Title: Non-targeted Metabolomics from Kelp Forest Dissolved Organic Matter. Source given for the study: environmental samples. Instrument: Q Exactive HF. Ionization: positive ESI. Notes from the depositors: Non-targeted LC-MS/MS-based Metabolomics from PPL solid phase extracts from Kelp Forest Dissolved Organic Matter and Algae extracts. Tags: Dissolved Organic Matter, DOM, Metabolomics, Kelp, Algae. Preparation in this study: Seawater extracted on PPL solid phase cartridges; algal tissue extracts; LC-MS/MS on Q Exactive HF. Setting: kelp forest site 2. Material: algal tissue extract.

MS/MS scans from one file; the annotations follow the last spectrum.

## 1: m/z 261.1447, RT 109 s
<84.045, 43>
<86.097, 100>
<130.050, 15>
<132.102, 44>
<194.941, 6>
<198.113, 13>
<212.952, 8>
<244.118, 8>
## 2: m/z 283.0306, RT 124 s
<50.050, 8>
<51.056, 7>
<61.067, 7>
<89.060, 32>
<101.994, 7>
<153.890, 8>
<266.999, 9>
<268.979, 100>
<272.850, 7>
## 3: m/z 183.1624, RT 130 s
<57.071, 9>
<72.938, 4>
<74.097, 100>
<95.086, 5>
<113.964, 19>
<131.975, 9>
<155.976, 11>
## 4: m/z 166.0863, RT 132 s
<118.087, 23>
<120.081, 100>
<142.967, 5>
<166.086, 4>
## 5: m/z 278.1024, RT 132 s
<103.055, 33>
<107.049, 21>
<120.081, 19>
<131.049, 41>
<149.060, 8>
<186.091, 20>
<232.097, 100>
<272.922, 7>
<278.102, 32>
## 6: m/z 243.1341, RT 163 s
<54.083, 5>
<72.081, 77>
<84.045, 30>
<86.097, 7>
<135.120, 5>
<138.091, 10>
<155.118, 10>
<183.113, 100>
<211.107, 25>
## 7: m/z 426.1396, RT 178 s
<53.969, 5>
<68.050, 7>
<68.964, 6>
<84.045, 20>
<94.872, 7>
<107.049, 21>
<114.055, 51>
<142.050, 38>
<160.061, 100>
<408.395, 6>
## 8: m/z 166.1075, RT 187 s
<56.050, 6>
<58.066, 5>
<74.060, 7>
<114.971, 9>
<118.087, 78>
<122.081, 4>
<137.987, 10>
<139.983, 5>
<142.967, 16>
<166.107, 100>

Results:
1 (261.1447): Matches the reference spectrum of gamma-Glutamylleucine. Formula C11H20N2O5, ion [M+H]+, structure C(=O)(O)C(CC(C)C)NC(=O)CCC(N)C(=O)O. Isomers are not excluded.
Fragment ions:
  244.118: C11H18NO5+
  198.113: C10H16NO3+
  132.102: C6H14NO2+
  130.050: C5H8NO3+
  86.097: C5H12N+
  84.045: C4H6NO+
2 (283.0306): Unassigned.
3 (183.1624): Unknown.
4 (166.0863): Ion formula C9H12NO2+; adduct and structure open. Class: Carboxylic acids and derivatives.
Fragment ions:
  166.086: C9H12NO2+ precursor
  120.081: C8H10N+
5 (278.1024): Ion C14H16NO5+, likely [M+H]+ of C14H15NO5; structure open.
Fragment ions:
  278.102: C14H16NO5+ precursor
  232.097: C13H14NO3+
  186.091: C12H12NO+
  149.060: C9H9O2+
  131.049: C9H7O+
  120.081: C8H10N+
  107.049: C7H7O+
  103.055: C8H7+
Ranked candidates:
  O=C(O)C1CCC(=O)N1C(Cc1ccccc1)C(=O)O as [M+H]+ (in silico) 0.17
  2-[[(1R)-1-carboxy-2-phenylethyl]amino]pentanedioic acid, O=C(O)CCC(NC(Cc1ccccc1)C(=O)O)C(=O)O as [M+H-H2O]+ 0.07
  O=C(O)C1CC(=O)N(C(Cc2ccccc2)C(=O)O)C1 as [M+H]+ 0.05
  CC(=CC(=O)O)C(=O)NC(Cc1ccccc1)C(=O)O as [M+H]+ 0.04
  not listed 0.67
6 (243.1341): Ion formula C11H19N2O4+; adduct and structure open. Class: Carboxylic acids and derivatives.
Fragment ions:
  183.113: C9H15N2O2+
  155.118: C8H15N2O+
  138.091: C8H12NO+
  86.097: C5H12N+
  84.045: C4H6NO+
  72.081: C4H10N+
7 (426.1396): Ion formula probably C19H24NO10+.
Fragment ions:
  160.061: C6H10NO4+
  142.050: C6H8NO3+
  114.055: C5H8NO2+
  107.049: C7H7O+
  84.045: C4H6NO+
  68.050: C4H6N+
8 (166.1075): Ion formula C6H16NO4+; adduct and structure open.
Fragment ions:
  166.107: C6H16NO4+ precursor
  122.081: C4H12NO3+
  118.087: C5H12NO2+
  74.060: C3H8NO+
  58.066: C3H8N+
  56.050: C3H6N+
Ranked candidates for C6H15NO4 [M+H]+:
  2-hydroxy-N,N-bis(2-hydroxyethyl)ethanamine oxide, [O-][N+](CCO)(CCO)CCO 0.45
  not listed 0.55
